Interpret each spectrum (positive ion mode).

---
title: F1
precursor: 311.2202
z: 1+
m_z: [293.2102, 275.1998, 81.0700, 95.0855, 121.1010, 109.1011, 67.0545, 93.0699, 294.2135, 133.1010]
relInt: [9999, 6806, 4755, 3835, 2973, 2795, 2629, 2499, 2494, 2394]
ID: The ion is C18H31O4+. Elutes at 3.6 min.
Assigned peaks: 67.0545 C5H7+; 81.0700 C6H9+; 93.0699 C7H9+; 95.0855 C7H11+; 109.1011 C8H13+; 121.1010 C9H13+; 133.1010 C10H13+; 275.1998 C18H27O2+; 293.2102 C18H29O3+

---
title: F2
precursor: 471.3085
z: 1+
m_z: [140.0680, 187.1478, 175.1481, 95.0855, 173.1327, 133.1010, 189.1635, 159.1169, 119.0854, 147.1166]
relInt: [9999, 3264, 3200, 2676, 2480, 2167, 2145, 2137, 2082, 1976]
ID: Formula only (level 4): ion C23H36FN10+; adduct uncertain. Elutes at 3.7 min.
Assigned peaks: 95.0855 C7H11+; 119.0854 C9H11+; 133.1010 C10H13+; 147.1166 C11H15+; 159.1169 C12H15+; 173.1327 C13H17+; 175.1481 C13H19+; 187.1478 C14H19+; 189.1635 C14H21+

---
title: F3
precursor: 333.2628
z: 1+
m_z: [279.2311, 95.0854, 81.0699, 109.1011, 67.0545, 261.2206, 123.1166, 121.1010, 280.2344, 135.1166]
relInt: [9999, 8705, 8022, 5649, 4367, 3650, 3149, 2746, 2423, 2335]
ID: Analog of 13,14-dihydro Prostaglandin F1-alpha (CCCCCC(O)CCC1C(O)CC(O)C1CCCCCCC(=O)O); mass difference -26.0157, -C2H2. Ion C18H37O5+, neutral C18H36O5. Likely change: C2H2 fewer. Treat the relationship as a lead only. Elutes at 3.7 min.
Assigned peaks: 67.0545 C5H7+; 81.0699 C6H9+; 95.0854 C7H11+; 109.1011 C8H13+; 121.1010 C9H13+; 123.1166 C9H15+; 135.1166 C10H15+; 261.2206 C18H29O+; 279.2311 C18H31O2+

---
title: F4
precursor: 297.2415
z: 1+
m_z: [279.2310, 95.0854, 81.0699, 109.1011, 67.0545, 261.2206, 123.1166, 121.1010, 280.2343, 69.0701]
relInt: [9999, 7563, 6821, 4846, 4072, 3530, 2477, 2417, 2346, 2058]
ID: The ion is C18H33O3+. Elutes at 3.7 min.
Assigned peaks: 67.0545 C5H7+; 69.0701 C5H9+; 81.0699 C6H9+; 95.0854 C7H11+; 109.1011 C8H13+; 121.1010 C9H13+; 123.1166 C9H15+; 261.2206 C18H29O+; 279.2310 C18H31O2+

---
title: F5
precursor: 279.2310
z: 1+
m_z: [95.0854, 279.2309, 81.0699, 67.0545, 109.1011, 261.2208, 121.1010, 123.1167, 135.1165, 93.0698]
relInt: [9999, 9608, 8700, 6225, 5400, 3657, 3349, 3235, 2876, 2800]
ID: The ion is C18H31O2+. Likely class: Fatty Acyls. Elutes at 3.7 min.
Assigned peaks: 67.0545 C5H7+; 81.0699 C6H9+; 93.0698 C7H9+; 95.0854 C7H11+; 109.1011 C8H13+; 121.1010 C9H13+; 123.1167 C9H15+; 135.1165 C10H15+; 261.2208 C18H29O+; 279.2309 precursor

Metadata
Organism: Mus musculus
Instrument: Q Exactive
Run details: strain: C57BL/6N; method: C18 UHPLC, Q Exactive, positive mode; material: feces
Project: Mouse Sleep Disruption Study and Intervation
Keywords: Sleep Disruption
